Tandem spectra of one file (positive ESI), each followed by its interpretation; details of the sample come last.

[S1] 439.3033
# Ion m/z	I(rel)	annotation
107.0878	9
119.0870	7	C9H11+
143.0862	8	C11H11+
145.1040	32
147.1191	8
159.1171	21	C12H15+
161.1387	8
171.1176	7	C13H15+
183.1119	8
185.1349	12
187.1128	8	C13H15O+
187.1466	10	C14H19+
197.1344	13	C15H17+
199.1474	19	C15H19+
201.1642	12	C15H21+
211.1488	7	C16H19+
213.1625	10	C16H21+
225.1328	9	C9H21O6+
225.1576	8
227.1412	12	C16H19O+
251.1793	7
253.1613	11
253.1955	22
255.2115	13
257.1464	11
259.1711	18
273.1880	14
293.2253	8	C22H29+
317.2257	8
335.2350	16	C24H31O+
353.2413	9
355.2592	18
367.2603	100	C25H35O2+
368.2637	25
385.2715	37	C25H37O3+
386.2755	9
Likely formula C25H42O6 ([M+H]+, ion C25H43O6+). Retention 5.0 min.
Structure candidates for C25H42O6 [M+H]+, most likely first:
  COC(=O)CCC(CO)C1CCC2C3C(O)CC4CC(O)CCC4(C)C3CC(O)C12C (in silico) (0.07)
  COC(=O)CCC(C)C1CC(O)C2C3C(O)CC4CC(O)CCC4(C)C3CC(O)C12C (0.06)
  COC(=O)C(O)CC(C)C1CC(O)C2C3C(O)CC4CC(O)CCC4(C)C3CCC12C (0.05)
  something else (0.82)

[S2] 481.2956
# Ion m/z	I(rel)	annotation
107.0867	32	C8H11+
119.0827	24
126.0238	19
133.1017	29	C10H13+
135.1146	17
145.1028	65	C11H13+
147.1180	100	C11H15+
148.1222	18
159.1157	62	C12H15+
161.1302	39
171.1188	19
173.1339	31	C13H17+
175.1517	26	C10H23S+
185.1353	18	C11H21S+
187.1505	23	C11H23S+
199.1489	43	C15H19+
201.1662	24	C12H25S+
213.1658	52
215.1806	46	C16H23+
231.1771	18	C13H27OS+
253.1941	17	C19H25+
255.2099	22	C19H27+
257.2171	21
271.2473	17	C17H35S+
275.2382	31
355.1892	64
356.1908	23
365.3174	70
366.3183	18
367.1911	15	C20H31O4S+
369.2045	24
383.3279	58	C27H43O+
384.3279	20
463.2826	40
464.2860	18
481.2990	21	C27H45O5S+ precursor
Likely formula C27H48O7S ([M+H-2H2O]+, ion C27H45O5S+). Retention 5.0 min.

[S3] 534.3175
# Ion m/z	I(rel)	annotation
104.1109	20
125.0006	8	C2H6O4P+
145.1015	8	C11H13+
148.0068	10
157.1030	7	C12H13+
171.1192	7
176.1150	7
184.0733	100	C5H15NO4P+
185.0815	8	C9H13O4+
199.1451	12
201.1584	7
228.1810	6
239.1512	6
240.0910	7
255.2163	7
258.1075	7
265.0804	8
337.2473	26
338.2590	7
357.0583	7
371.1870	6
381.3181	13
382.3182	11
401.1224	7
411.2532	6	C19H40O7P+
413.2660	11	C19H42O7P+
457.2924	6	C21H46O8P+
462.2574	18	C22H41NO7P+
463.2783	7	C23H44O7P+
464.2645	6
484.2401	16
502.2669	10
517.2546	6
520.2635	8
531.3237	10
532.3450	6
Ion formula C26H49NO8P+; adduct and structure open. Retention 5.1 min.

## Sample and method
Source given for the study: animalia
Acquired on: maXis
Preparation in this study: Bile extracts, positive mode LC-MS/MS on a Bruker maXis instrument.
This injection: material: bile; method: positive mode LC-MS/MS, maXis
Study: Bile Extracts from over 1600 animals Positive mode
